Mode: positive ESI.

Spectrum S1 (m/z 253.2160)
203.1791 → 100 (C15H23+ (loss of CH6O2)); 81.0700 → 97 (C6H9+); 95.0855 → 86 (C7H11+); 221.1900 → 79 (C15H25O+ (loss of CH4O)); 109.1013 → 46 (C8H13+)
91.0541 → 38 (C7H7+); 133.1012 → 35 (C10H13+); 119.0856 → 33 (C9H11+); 123.1170 → 30 (C9H15+); 93.0698 → 28 (C7H9+)
79.0545 → 28 (C6H7+); 105.0698 → 27 (C8H9+); 97.1014 → 26 (C7H13+); 137.1320 → 23 (C10H17+); 121.1009 → 22 (C9H13+)
83.0857 → 22 (C6H11+); 107.0854 → 22 (C8H11+); 147.1167 → 21
Ion formula C16H29O2+; adduct and structure open. It comes off at 13.2 min.

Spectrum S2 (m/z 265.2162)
139.1119 → 100 (C9H15O+); 265.2165 → 65 (C17H29O2+ precursor); 95.0853 → 47 (C7H11+); 93.0705 → 42 (C7H9+); 81.0699 → 38 (C6H9+)
121.1013 → 27 (C9H13+); 107.0853 → 27 (C8H11+); 69.0702 → 23 (C5H9+); 135.1170 → 23 (C10H15+); 79.0542 → 22 (C6H7+)
109.1012 → 21 (C8H13+); 247.2056 → 20 (C17H27O+ (loss of H2O)); 237.2214 → 18 (C16H29O+ (loss of CO)); 123.1170 → 17 (C9H15+); 83.0498 → 17 (C5H7O+)
91.0545 → 16 (C7H7+); 219.2105 → 15 (C16H27+ (loss of CH2O2)); 83.0864 → 13 (C6H11+)
Ion formula C17H29O2+; adduct and structure open. It comes off at 13.2 min.

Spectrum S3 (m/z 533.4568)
533.4556 → 100 (C34H61O4+ precursor); 95.0856 → 17 (C7H11+); 81.0700 → 14 (C6H9+); 109.1012 → 12 (C8H13+); 121.1010 → 7 (C9H13+)
135.1164 → 6 (C10H15+); 123.1166 → 6 (C9H15+); 83.0858 → 5 (C6H11+); 93.0699 → 5 (C7H9+); 107.0851 → 5 (C8H11+)
149.1318 → 5 (C11H17+); 97.1015 → 4 (C7H13+); 416.2831 → 4; 67.0544 → 4 (C5H7+); 147.1160 → 4 (C11H15+)
137.1322 → 3 (C10H17+); 256.2634 → 3; 105.0709 → 3
Ion formula probably C34H61O4+. It comes off at 13.2 min.

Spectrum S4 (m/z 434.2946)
196.0634 → 100 (C6H14NO4S+); 179.0373 → 100 (C6H11O4S+); 358.2409 → 53 (C19H36NO3S+ (loss of C3H8O2)); 120.0112 → 41 (C3H6NO2S+); 434.2938 → 32 (C22H44NO5S+ precursor)
178.0535 → 27 (C6H12NO3S+); 326.2689 → 26 (C19H36NO3+); 122.0276 → 18 (C3H8NO2S+); 107.0159 → 16 (C3H7O2S+); 160.0431 → 15 (C6H10NO2S+)
89.0055 → 13 (C3H5OS+); 132.0478 → 12 (C5H10NOS+); 95.0854 → 10 (C7H11+); 359.2437 → 10; 133.0333 → 9
313.2740 → 8 (C19H37O3+); 74.0061 → 8 (C2H4NS+); 327.2722 → 8
Ion C22H44NO5S+, likely [M+H]+ of C22H43NO5S; structure open. It comes off at 13.7 min.
Chance of each structure for C22H43NO5S [M+H]+: CCCCCCCCCCCCCCCC(=O)NC(CSCC(O)CO)C(=O)O: 50%; CCCCCCCCCCCCCCCC(=O)NC(CSC(CO)CO)C(=O)O: 9%; none of these: 41%

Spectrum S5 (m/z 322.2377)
220.1700 → 100 (C14H22NO+); 322.2371 → 68 (C19H32NO3+ precursor); 131.0493 → 19 (C9H7O+); 94.0655 → 17 (C6H8N+); 221.1729 → 13
320.2562 → 11; 252.1959 → 9 (C15H26NO2+ (loss of C4H6O)); 290.2106 → 9 (C18H28NO2+ (loss of CH4O)); 164.1085 → 8; 136.0749 → 6 (C8H10NO+)
108.0796 → 5
Ion formula C19H32NO3+; adduct and structure open. It comes off at 13.8 min.

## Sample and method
Source: Pseudoalteromonas
Acquired on: impact II
Study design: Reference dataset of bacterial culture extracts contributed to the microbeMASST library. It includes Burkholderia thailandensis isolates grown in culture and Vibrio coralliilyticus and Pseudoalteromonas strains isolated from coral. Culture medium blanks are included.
Sample metadata: material: bacterial culture from coral isolate; extract: fresh (wet) material
Tags: microbeMAAST, Burkholderia, Virbrio
